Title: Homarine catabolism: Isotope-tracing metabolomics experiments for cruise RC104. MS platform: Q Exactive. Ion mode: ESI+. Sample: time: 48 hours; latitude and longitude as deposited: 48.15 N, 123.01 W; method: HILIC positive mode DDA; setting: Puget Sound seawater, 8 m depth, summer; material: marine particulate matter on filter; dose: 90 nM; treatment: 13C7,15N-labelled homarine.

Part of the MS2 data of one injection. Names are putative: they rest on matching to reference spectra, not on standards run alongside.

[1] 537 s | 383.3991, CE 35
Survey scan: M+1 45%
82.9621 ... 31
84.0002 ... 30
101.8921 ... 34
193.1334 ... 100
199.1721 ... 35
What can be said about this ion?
Not annotated.

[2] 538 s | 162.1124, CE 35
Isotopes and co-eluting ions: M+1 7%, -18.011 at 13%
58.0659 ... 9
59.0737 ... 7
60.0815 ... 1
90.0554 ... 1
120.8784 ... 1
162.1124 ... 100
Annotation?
The ion is C7H16NO3+. Confidence 1.00.

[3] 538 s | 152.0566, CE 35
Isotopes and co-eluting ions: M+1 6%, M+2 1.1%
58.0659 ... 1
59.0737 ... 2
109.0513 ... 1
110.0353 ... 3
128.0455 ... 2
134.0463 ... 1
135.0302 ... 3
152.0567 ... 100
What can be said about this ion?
[M+H]+, C5H5N5O, N=c1nc(O)c2nc[nH]c2[nH]1, guanine [level 2] A positional isomer or stereoisomer could give the same spectrum. (Organoheterocyclic compounds > Imidazopyrimidines)

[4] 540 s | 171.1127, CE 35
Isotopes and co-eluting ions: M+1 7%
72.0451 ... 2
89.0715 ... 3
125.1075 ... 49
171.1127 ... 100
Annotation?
Likely formula C8H14N2O2 ([M+H]+, ion C8H15N2O2+). Likely class: Carboxylic acids and derivatives. Confidence 0.85.

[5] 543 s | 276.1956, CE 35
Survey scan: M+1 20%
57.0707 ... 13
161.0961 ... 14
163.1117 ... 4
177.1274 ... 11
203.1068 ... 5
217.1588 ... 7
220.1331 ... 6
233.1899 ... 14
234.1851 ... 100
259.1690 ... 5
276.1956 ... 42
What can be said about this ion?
The ion is C17H26NO2+. Confidence 0.93.
Possible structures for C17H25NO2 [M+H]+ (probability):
  CC(C)(C)c1cc(C2CC(=O)N2)cc(C(C)(C)C)c1O (in silico): 10%
  3-(3,5-ditert-butyl-2-hydroxyphenyl)prop-2-enamide, CC(C)(C)c1cc(C=CC(N)=O)c(O)c(C(C)(C)C)c1: 3%
  something else: 87%

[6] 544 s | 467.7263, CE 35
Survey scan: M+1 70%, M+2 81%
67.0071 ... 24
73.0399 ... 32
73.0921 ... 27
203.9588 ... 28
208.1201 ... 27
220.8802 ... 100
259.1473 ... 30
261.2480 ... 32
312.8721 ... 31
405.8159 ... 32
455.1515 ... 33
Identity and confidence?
Unassigned.

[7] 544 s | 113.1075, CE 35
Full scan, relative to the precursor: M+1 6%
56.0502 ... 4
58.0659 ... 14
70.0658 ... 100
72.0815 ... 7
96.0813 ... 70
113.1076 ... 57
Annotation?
Likely formula C6H12N2 ([M+H]+, ion C6H13N2+). Confidence 0.96.

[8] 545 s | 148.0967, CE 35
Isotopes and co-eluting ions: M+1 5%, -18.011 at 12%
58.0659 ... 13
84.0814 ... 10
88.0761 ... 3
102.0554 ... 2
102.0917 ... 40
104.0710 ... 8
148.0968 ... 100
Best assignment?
The ion is C6H14NO3+. Likely class: Carboxylic acids and derivatives. Confidence 1.00.

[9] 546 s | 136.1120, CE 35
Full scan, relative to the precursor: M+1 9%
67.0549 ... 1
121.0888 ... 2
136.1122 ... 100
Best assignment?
The ion is C9H14N+. Confidence 1.00.

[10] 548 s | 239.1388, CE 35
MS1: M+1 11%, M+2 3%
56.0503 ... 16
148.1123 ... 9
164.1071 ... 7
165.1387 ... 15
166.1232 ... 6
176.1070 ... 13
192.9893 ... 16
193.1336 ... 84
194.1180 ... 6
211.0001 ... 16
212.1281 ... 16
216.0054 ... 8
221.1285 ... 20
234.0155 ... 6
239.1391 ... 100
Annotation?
Ion formula probably C12H19N2O3+. Confidence 0.71.

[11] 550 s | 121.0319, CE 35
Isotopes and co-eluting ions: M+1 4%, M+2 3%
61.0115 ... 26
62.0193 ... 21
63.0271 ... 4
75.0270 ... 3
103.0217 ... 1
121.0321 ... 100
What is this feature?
Likely formula C4H8O2S ([M+H]+, ion C4H9O2S+). Likely class: Carboxylic acids and derivatives. Confidence 0.96.

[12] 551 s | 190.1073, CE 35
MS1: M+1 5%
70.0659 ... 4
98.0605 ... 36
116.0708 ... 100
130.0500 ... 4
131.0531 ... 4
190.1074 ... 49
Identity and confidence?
The ion is C8H16NO4+. Likely class: Carboxylic acids and derivatives. Confidence 1.00.

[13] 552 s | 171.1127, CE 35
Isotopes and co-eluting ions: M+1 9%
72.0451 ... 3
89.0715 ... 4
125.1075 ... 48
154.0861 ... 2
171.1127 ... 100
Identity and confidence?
Likely formula C8H14N2O2 ([M+H]+, ion C8H15N2O2+). Likely class: Carboxylic acids and derivatives. Confidence 0.85.

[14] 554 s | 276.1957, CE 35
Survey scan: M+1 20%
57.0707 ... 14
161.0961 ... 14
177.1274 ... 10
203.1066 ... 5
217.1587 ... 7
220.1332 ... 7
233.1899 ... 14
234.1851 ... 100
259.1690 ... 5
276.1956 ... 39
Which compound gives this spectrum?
The ion is C17H26NO2+. Confidence 0.93.
Possible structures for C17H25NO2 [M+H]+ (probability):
  CC(C)(C)c1cc(C2CC(=O)N2)cc(C(C)(C)C)c1O (in silico): 10%
  3-(3,5-ditert-butyl-2-hydroxyphenyl)prop-2-enamide, CC(C)(C)c1cc(C=CC(N)=O)c(O)c(C(C)(C)C)c1: 3%
  something else: 87%

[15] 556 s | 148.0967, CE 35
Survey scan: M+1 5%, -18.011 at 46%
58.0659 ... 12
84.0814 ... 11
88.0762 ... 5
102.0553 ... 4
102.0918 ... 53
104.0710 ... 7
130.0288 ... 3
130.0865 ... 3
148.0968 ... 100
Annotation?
The ion is C6H14NO3+. Likely class: Carboxylic acids and derivatives. Confidence 1.00.

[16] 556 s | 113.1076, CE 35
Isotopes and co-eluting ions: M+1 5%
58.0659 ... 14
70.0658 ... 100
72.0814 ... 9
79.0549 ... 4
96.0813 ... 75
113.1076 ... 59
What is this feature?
Likely formula C6H12N2 ([M+H]+, ion C6H13N2+). Confidence 0.96.

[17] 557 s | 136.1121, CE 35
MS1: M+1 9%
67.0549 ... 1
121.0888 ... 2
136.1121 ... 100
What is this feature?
The ion is C9H14N+. Confidence 1.00.

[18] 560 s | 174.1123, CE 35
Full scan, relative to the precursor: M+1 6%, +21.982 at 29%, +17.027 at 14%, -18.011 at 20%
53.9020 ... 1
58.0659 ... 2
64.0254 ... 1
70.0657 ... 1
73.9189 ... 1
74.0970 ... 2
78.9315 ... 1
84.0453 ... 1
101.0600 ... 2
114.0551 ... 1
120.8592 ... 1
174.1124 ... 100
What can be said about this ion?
The ion is C8H16NO3+. Confidence 0.94.

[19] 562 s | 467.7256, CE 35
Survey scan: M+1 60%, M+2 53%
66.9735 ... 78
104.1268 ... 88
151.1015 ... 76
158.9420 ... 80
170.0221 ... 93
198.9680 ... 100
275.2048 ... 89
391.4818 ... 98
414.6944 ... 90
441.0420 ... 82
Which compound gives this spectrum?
Unassigned.

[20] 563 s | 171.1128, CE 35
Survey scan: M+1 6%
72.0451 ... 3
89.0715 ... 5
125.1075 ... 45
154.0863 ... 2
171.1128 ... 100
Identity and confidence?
Likely formula C8H14N2O2 ([M+H]+, ion C8H15N2O2+). Likely class: Carboxylic acids and derivatives. Confidence 0.85.

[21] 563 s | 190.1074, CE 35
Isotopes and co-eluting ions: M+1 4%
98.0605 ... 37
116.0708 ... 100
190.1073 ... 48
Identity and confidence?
The ion is C8H16NO4+. Likely class: Carboxylic acids and derivatives. Confidence 1.00.

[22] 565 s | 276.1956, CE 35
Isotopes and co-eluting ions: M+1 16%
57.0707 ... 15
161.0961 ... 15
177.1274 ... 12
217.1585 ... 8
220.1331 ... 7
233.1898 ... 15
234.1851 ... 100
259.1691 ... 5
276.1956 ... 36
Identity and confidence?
The ion is C17H26NO2+. Confidence 0.93.
Possible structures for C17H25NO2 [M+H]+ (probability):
  CC(C)(C)c1cc(C2CC(=O)N2)cc(C(C)(C)C)c1O (in silico): 10%
  3-(3,5-ditert-butyl-2-hydroxyphenyl)prop-2-enamide, CC(C)(C)c1cc(C=CC(N)=O)c(O)c(C(C)(C)C)c1: 3%
  something else: 87%
